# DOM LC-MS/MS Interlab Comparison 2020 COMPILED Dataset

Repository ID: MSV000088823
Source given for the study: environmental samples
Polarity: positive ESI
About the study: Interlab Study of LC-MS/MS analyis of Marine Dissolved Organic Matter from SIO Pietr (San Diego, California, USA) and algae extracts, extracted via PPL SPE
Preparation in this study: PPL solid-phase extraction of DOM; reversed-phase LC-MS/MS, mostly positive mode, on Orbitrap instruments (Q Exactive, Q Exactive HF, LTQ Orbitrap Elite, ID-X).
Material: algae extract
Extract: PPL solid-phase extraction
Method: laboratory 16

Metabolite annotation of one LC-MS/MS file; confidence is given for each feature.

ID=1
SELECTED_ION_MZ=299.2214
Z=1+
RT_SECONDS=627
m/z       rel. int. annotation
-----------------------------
267.1951  100       C16H27O3+ (loss of CH4O)
249.1845  63        C16H25O2+ (loss of CH6O2)
137.0960  11        C9H13O+
133.1011  6         C10H13+
123.0803  9         C8H11O+
121.1011  7         C9H13+
109.1012  8         C8H13+
109.0647  6         C7H9O+
107.0854  7         C8H11+
100.0755  13
99.0802   19        C6H11O+
95.0853   13        C7H11+
93.0697   7         C7H9+
85.0646   10        C5H9O+
83.0854   6         C6H11+
81.0698   23        C6H9+
71.0855   12        C5H11+
71.0492   7         C4H7O+
69.0699   8         C5H9+
67.0543   7         C5H7+
57.0701   15        C4H9+
57.0337   7         C3H5O+
//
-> Ion C17H31O4+, likely [M+H]+ of C17H30O4; structure open.

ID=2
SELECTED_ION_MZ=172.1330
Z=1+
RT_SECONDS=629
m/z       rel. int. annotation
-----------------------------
172.1324  2         C9H18NO2+ precursor
155.1062  6         C9H15O2+ (loss of NH3)
148.9769  1
137.0959  5         C9H13O+ (loss of H2O + NH3)
119.0853  6         C9H11+ (loss of 2 H2O + NH3)
111.0802  4
109.1010  100       C8H13+ (loss of CH5NO2)
95.0853   7         C7H11+ (loss of C2H7NO2)
93.0696   2
91.0540   3
85.0645   3
83.0853   7         C6H11+ (loss of C3H7NO2)
81.0697   5         C6H9+ (loss of C3H9NO2)
71.0491   3
69.0699   2
67.0542   54        C5H7+
59.0493   5         C3H7O+
57.0337   2
55.0544   3
//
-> Ion formula C9H18NO2+; adduct and structure open.

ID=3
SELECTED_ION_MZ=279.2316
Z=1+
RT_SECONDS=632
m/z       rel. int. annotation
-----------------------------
279.2322  57        C18H31O2+ precursor
261.2214  9         C18H29O+ (loss of H2O)
173.1322  9
137.1324  17        C10H17+
135.1165  18        C10H15+
131.0853  9         C10H11+
123.1166  22        C9H15+
121.1010  19        C9H13+
109.1010  38        C8H13+
107.0853  19        C8H11+
97.1010   9         C7H13+
97.0647   10        C6H9O+
95.0853   93        C7H11+
93.0697   21        C7H9+
83.0853   12        C6H11+
81.0697   100       C6H9+
79.0541   9         C6H7+
71.0855   9         C5H11+
69.0699   18        C5H9+
67.0542   63        C5H7+
57.0701   15        C4H9+
55.0544   10        C4H7+
//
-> Ion formula C18H31O2+; adduct and structure open. Likely class: Fatty Acyls.

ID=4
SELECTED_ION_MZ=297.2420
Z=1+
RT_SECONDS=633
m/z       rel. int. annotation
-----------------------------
297.2415  52        C18H33O3+ precursor
279.2307  24        C18H31O2+ (loss of H2O)
265.1790  46
149.0957  24        C10H13O+
141.1270  31        C9H17O+
135.1164  34        C10H15+
127.1113  32        C8H15O+
125.0593  36        C7H9O2+
123.1164  28        C9H15+
121.1008  49        C9H13+
109.1009  69        C8H13+
107.0852  51        C8H11+
95.0852   100       C7H11+
93.0695   50        C7H9+
85.0645   26        C5H9O+
83.0852   30        C6H11+
81.0696   99        C6H9+
79.0539   25        C6H7+
69.0698   46        C5H9+
67.0542   72        C5H7+
57.0700   36        C4H9+
55.0543   24        C4H7+
//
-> Ion formula C18H33O3+; adduct and structure open.

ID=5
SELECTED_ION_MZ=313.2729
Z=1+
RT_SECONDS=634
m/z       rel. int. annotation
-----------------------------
313.2726  100       C19H37O3+ precursor
257.2466  7         C16H33O2+ (loss of C3H4O)
239.2359  4         C16H31O+ (loss of C3H6O2)
137.1323  2         C10H17+
123.1164  5         C9H15+
121.1007  2
111.1164  2         C8H15+
109.1008  13        C8H13+
103.0749  2         C5H11O2+
97.1009   8         C7H13+
95.0852   25        C7H11+
93.0698   2
89.0594   3
85.1009   26        C6H13+
83.0852   14        C6H11+
81.0696   16        C6H9+
71.0854   42        C5H11+
69.0698   11        C5H9+
67.0542   9         C5H7+
57.0700   53        C4H9+
57.0336   17        C3H5O+
55.0544   5         C4H7+
//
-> Ion formula C19H37O3+; adduct and structure open. Likely class: Glycerolipids.

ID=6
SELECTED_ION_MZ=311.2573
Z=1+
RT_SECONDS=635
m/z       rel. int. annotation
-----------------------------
311.2572  100       C19H35O3+ precursor
279.2310  20        C18H31O2+ (loss of CH4O)
149.1318  13        C11H17+
135.1164  26        C10H15+
125.0957  13        C8H13O+
123.1165  17        C9H15+
121.1008  37        C9H13+
109.1009  30        C8H13+
107.0852  24        C8H11+
99.0801   12        C6H11O+
97.1008   36        C7H13+
95.0852   60        C7H11+
93.0696   27        C7H9+
83.0852   51        C6H11+
81.0696   60        C6H9+
79.0539   16        C6H7+
71.0854   21        C5H11+
69.0698   62        C5H9+
67.0542   41        C5H7+
57.0700   30        C4H9+
57.0336   28        C3H5O+
55.0544   31        C4H7+
//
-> Ion formula C19H35O3+; adduct and structure open.

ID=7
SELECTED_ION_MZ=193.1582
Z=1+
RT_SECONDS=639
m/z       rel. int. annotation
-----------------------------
193.1577  100       C13H21O+ precursor
175.1476  73        C13H19+ (loss of H2O)
149.1320  18        C11H17+ (loss of C2H4O)
147.1163  10        C11H15+ (loss of C2H6O)
137.0957  16        C9H13O+ (loss of C4H8)
135.1164  42        C10H15+ (loss of C3H6O)
133.1008  30        C10H13+ (loss of C3H8O)
123.1164  26        C9H15+ (loss of C4H6O)
121.1008  11        C9H13+ (loss of C4H8O)
119.0852  30        C9H11+ (loss of C4H10O)
109.1009  23        C8H13+ (loss of C5H8O)
109.0645  68        C7H9O+ (loss of C6H12)
107.0852  24        C8H11+ (loss of C5H10O)
105.0695  10        C8H9+ (loss of C5H12O)
97.1008   12        C7H13+ (loss of C6H8O)
95.0852   30        C7H11+ (loss of C6H10O)
95.0488   16        C6H7O+ (loss of C7H14)
93.0695   23        C7H9+
85.0645   11        C5H9O+
81.0696   19        C6H9+
71.0490   14        C4H7O+
69.0698   20        C5H9+
//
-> Ion formula C13H21O+; adduct and structure open.
Possible structures for C13H20O [M+H]+ (probability): Ionone, CC(=O)C=CC1C(C)=CCCC1(C)C: 0.33; pseudoionone, CC(=O)C=CC=C(C)CCC=C(C)C: 0.10; 7-methyl-4-propan-2-yl-1,3,3a,4,5,7a-hexahydroinden-2-one, CC1=CCC(C(C)C)C2CC(=O)CC12: 0.04; not listed: 0.53

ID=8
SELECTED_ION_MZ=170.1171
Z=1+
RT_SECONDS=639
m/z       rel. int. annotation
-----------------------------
170.1169  41        C9H16NO2+ precursor
153.0904  28        C9H13O2+ (loss of NH3)
152.1064  12        C9H14NO+ (loss of H2O)
142.1222  22        C8H16NO+ (loss of CO)
135.0799  76        C9H11O+ (loss of H2O + NH3)
125.0957  87        C8H13O+ (loss of CH3NO)
124.1117  30        C8H14N+ (loss of CH2O2)
117.0695  10        C9H9+ (loss of 2 H2O + NH3)
111.0800  13        C7H11O+ (loss of C2H5NO)
109.1008  12        C8H13+ (loss of CH3NO2)
109.0644  11        C7H9O+ (loss of C2H7NO)
107.0852  100       C8H11+ (loss of CH5NO2)
100.1116  9         C6H14N+ (loss of C3H2O2)
97.1008   78        C7H13+ (loss of C2H3NO2)
93.0695   61        C7H9+ (loss of C2H7NO2)
86.0598   9         C4H8NO+ (loss of C5H8O)
83.0852   53        C6H11+ (loss of C3H5NO2)
81.0696   20        C6H9+ (loss of C3H7NO2)
79.0540   51        C6H7+ (loss of C3H9NO2)
67.0542   26        C5H7+
57.0700   10        C4H9+
55.0544   32        C4H7+
//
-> Ion formula C9H16NO2+; adduct and structure open.
Possible structures for C9H17NO3 [M+H-H2O]+ (probability): 9-amino-9-oxononanoic acid, NC(=O)CCCCCCCC(=O)O: 0.10; not listed: 0.90
